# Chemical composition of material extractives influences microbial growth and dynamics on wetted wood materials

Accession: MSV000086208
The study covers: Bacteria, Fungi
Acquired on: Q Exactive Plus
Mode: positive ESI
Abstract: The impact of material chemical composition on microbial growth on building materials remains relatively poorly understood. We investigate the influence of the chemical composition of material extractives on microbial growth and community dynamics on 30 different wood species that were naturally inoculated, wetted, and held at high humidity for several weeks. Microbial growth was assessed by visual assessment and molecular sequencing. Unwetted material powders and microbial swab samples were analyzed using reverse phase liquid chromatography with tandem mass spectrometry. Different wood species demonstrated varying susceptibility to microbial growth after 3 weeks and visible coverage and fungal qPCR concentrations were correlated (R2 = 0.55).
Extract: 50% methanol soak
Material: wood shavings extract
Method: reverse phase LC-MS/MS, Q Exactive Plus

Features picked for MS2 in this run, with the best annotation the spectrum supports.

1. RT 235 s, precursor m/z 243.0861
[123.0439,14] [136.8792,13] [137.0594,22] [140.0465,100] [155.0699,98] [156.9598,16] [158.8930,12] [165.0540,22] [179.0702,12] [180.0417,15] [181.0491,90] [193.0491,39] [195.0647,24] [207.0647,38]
Ion C11H15O6+, likely [M+H]+ of C11H14O6; structure open. Likely class: Organooxygen compounds.
Peak formulas, by exact mass: 207.0647 = C11H11O4+ (2 H2O lost); 195.0647 = C10H11O4+ (CH4O2 lost); 193.0491 = C10H9O4+ (CH6O2 lost); 181.0491 = C9H9O4+ (C2H6O2 lost); 180.0417 = C9H8O4+•; 179.0702 = C10H11O3+ (CH2O2 + H2O lost); 165.0540 = C9H9O3+ (C2H6O3 lost); 155.0699 = C8H11O3+ (C3H4O3 lost); 140.0465 = C7H8O3+•; 137.0594 = C8H9O2+; 123.0439 = C7H7O2+
Structure candidates for C11H14O6 [M+H]+, most likely first: 2,3-dihydroxy-1-(4-hydroxy-3,5-dimethoxyphenyl)propan-1-one, COc1cc(C(=O)C(O)CO)cc(OC)c1O (0.48); methyl 2-hydroxy-2-(4-hydroxy-3,5-dimethoxyphenyl)acetate, COC(=O)C(O)c1cc(OC)c(O)c(OC)c1 (0.04); other (0.48)

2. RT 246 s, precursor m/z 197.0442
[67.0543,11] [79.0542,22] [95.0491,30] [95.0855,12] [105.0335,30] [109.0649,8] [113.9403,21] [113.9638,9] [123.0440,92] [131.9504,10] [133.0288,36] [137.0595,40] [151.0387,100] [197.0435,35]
Ion C9H9O5+, likely [M+H]+ of C9H8O5; structure open.
Peak formulas, by exact mass: 197.0435 = C9H9O5+ precursor; 151.0387 = C8H7O3+ (CH2O2 lost); 133.0288 = C8H5O2+ (CH2O2 + H2O lost); 123.0440 = C7H7O2+ (C2H2O3 lost); 109.0649 = C7H9O+ (C2O4 lost); 105.0335 = C7H5O+ (C2H4O4 lost); 95.0491 = C6H7O+; 79.0542 = C6H7+; 67.0543 = C5H7+

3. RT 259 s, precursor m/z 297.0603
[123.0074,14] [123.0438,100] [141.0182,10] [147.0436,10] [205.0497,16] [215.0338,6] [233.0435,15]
Composition C13H13O8+; not identified further.
Peak formulas, by exact mass: 233.0435 = C12H9O5+ (CH2O2 + H2O lost); 215.0338 = C12H7O4+ (CH6O4 lost); 205.0497 = C11H9O4+ (C2H4O4 lost); 147.0436 = C9H7O2+; 141.0182 = C6H5O4+; 123.0438 = C7H7O2+

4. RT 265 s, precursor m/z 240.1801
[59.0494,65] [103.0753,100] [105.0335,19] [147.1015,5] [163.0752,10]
[M+NH4]+ of C10H22O5: Tetraglyme, COCCOCCOCCOCCOC. Likely class: Organooxygen compounds.
Peak formulas, by exact mass: 147.1015 = C7H15O3+ (C3H11NO2 lost); 103.0753 = C5H11O2+; 59.0494 = C3H7O+
Structure candidates for C10H22O5 [M+NH4]+, most likely first: Tetraglyme, COCCOCCOCCOCCOC (0.97); other (0.03)

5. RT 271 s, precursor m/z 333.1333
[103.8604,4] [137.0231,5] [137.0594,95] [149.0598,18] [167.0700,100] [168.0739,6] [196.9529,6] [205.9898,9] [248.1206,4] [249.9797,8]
Composition C18H21O6+; not identified further.
Peak formulas, by exact mass: 167.0700 = C9H11O3+; 149.0598 = C9H9O2+; 137.0594 = C8H9O2+; 137.0231 = C7H5O3+

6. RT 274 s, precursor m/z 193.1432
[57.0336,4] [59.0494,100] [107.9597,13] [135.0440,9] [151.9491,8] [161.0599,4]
Ion C9H21O4+, likely [M+H]+ of C9H20O4; structure open. Likely class: Organooxygen compounds.
Peak formulas, by exact mass: 59.0494 = C3H7O+
Structure candidates for C9H20O4 [M+H]+, most likely first: 2-[2-(2-hydroxypropoxy)propoxy]propan-1-ol, CC(O)COC(C)COC(C)CO (0.26); 3-[3-(3-hydroxypropoxy)propoxy]propan-1-ol, OCCCOCCCOCCCO (0.03); other (0.71)

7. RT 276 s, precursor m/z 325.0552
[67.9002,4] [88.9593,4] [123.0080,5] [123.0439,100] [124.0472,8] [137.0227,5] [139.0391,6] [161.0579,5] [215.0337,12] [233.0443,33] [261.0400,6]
Precursor ion composition C14H13O9+; no structure assigned.
Peak formulas, by exact mass: 261.0400 = C13H9O6+ (CH2O2 + H2O lost); 233.0443 = C12H9O5+ (C2H4O4 lost); 215.0337 = C12H7O4+; 139.0391 = C7H7O3+; 137.0227 = C7H5O3+; 123.0439 = C7H7O2+

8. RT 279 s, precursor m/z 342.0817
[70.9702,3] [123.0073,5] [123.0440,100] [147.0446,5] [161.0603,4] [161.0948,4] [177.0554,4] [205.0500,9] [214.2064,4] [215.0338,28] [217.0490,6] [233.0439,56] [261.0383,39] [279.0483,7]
Best ion formula, uncertain: C14H16NO9+.
Peak formulas, by exact mass: 279.0483 = C13H11O7+ (CH5NO2 lost); 261.0383 = C13H9O6+ (CH7NO3 lost); 233.0439 = C12H9O5+; 217.0490 = C12H9O4+; 215.0338 = C12H7O4+; 205.0500 = C11H9O4+; 177.0554 = C10H9O3+; 161.0603 = C10H9O2+; 147.0446 = C9H7O2+; 123.0440 = C7H7O2+
